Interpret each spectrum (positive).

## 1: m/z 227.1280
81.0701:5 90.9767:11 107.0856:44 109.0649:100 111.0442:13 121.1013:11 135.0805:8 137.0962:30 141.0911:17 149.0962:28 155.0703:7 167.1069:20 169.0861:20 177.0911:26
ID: Composition C12H19O4+; not identified further. It comes off at 149 s.
Peaks: 81.0701 C6H9+ (C6H10O4 lost); 107.0856 C8H11+ (C4H8O4 lost); 109.0649 C7H9O+ (C5H10O3 lost); 111.0442 C6H7O2+ (C6H12O2 lost); 121.1013 C9H13+ (C3H6O4 lost); 135.0805 C9H11O+ (C3H8O3 lost); 137.0962 C9H13O+ (C3H6O3 lost); 141.0911 C8H13O2+ (C4H6O2 lost); 149.0962 C10H13O+ (C2H6O3 lost); 155.0703 C8H11O3+ (C4H8O lost); 167.1069 C10H15O2+ (C2H4O2 lost); 169.0861 C9H13O3+ (C3H6O lost); 177.0911 C11H13O2+ (CH6O2 lost)

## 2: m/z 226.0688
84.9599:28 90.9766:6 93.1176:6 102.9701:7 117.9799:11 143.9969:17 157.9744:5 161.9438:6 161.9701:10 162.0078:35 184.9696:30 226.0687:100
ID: No annotation. It comes off at 50 s.

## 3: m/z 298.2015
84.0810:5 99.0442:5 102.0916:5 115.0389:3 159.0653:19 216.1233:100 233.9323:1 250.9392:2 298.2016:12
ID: Composition C16H28NO4+; not identified further. It comes off at 145 s.
Peaks: 84.0810 C5H10N+; 99.0442 C5H7O2+ (C11H21NO2 lost); 102.0916 C5H12NO+ (C11H16O3 lost); 159.0653 C7H11O4+ (C9H17N lost); 216.1233 C10H18NO4+ (C6H10 lost); 298.2016 C16H28NO4+ precursor

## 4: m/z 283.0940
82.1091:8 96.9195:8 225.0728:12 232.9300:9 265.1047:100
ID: No confident match or formula. It comes off at 150 s.

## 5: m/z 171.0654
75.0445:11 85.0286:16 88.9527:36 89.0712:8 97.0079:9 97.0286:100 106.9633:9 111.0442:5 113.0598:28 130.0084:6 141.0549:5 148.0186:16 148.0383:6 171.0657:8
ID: Composition C8H11O4+; not identified further. It comes off at 29 s.
Peaks: 75.0445 C3H7O2+ (C5H4O2 lost); 85.0286 C4H5O2+ (C4H6O2 lost); 97.0286 C5H5O2+ (C3H6O2 lost); 111.0442 C6H7O2+ (C2H4O2 lost); 113.0598 C6H9O2+ (C2H2O2 lost); 141.0549 C7H9O3+ (CH2O lost); 171.0657 C8H11O4+ precursor

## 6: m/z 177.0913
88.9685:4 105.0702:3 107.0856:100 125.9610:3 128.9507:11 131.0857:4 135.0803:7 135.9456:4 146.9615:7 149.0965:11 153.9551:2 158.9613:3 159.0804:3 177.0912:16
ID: Composition C11H13O2+; not identified further. It comes off at 149 s.
Peaks: 107.0856 C8H11+ (C3H2O2 lost); 135.0803 C9H11O+ (C2H2O lost); 149.0965 C10H13O+ (CO lost); 177.0912 C11H13O2+ precursor
Structure candidates for C11H12O2 [M+H]+, most likely first: 5,7-dimethyl-4H-chromen-3-one, Cc1cc(C)c2c(c1)OCC(=O)C2, p=5%; 5,8-dimethyl-4H-chromen-3-one, Cc1ccc(C)c2c1CC(=O)CO2, p=4%; 6-methyl-4-methylidene-2,3-dihydrochromen-7-ol, C=C1CCOc2cc(O)c(C)cc21, p=4%; not listed, p=87%

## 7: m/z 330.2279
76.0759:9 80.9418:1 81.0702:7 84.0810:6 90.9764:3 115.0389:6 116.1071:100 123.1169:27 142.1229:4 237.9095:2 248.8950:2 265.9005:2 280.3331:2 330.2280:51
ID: Likely formula C17H31NO5 ([M+H]+, ion C17H32NO5+). It comes off at 148 s.
Peaks: 76.0759 C3H10NO+; 81.0702 C6H9+; 84.0810 C5H10N+; 115.0389 C5H7O3+; 116.1071 C6H14NO+; 123.1169 C9H15+; 330.2280 C17H32NO5+ precursor
Structure candidates for C17H31NO5 [M+H]+, most likely first: COCCN1C(C)(C)CC(OC(=O)CCCC(=O)O)CC1(C)C (in silico), p=9%; COCCN1C(C)(C)CC(OC(=O)CCC(=O)OC)CC1(C)C (in silico), p=6%; not listed, p=85%

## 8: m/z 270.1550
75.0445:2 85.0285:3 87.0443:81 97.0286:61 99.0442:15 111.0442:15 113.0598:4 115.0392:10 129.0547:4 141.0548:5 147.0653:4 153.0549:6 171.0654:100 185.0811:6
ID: Likely formula C10H20O7 ([M+NH4]+, ion C10H24NO7+). It comes off at 29 s.
Peaks: 87.0443 C4H7O2+ (C6H17NO5 lost); 97.0286 C5H5O2+ (C5H19NO5 lost); 99.0442 C5H7O2+ (C5H17NO5 lost); 111.0442 C6H7O2+ (C4H17NO5 lost); 115.0392 C5H7O3+ (C5H17NO4 lost); 129.0547 C6H9O3+ (C4H15NO4 lost); 141.0548 C7H9O3+ (C3H15NO4 lost); 147.0653 C6H11O4+ (C4H13NO3 lost); 153.0549 C8H9O3+ (C2H15NO4 lost); 171.0654 C8H11O4+ (C2H13NO3 lost); 185.0811 C9H13O4+ (CH11NO3 lost)

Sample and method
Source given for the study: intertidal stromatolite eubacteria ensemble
Acquired on: Q Exactive
Preparation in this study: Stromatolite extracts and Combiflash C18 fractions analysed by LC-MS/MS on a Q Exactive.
Setting: intertidal pool
Data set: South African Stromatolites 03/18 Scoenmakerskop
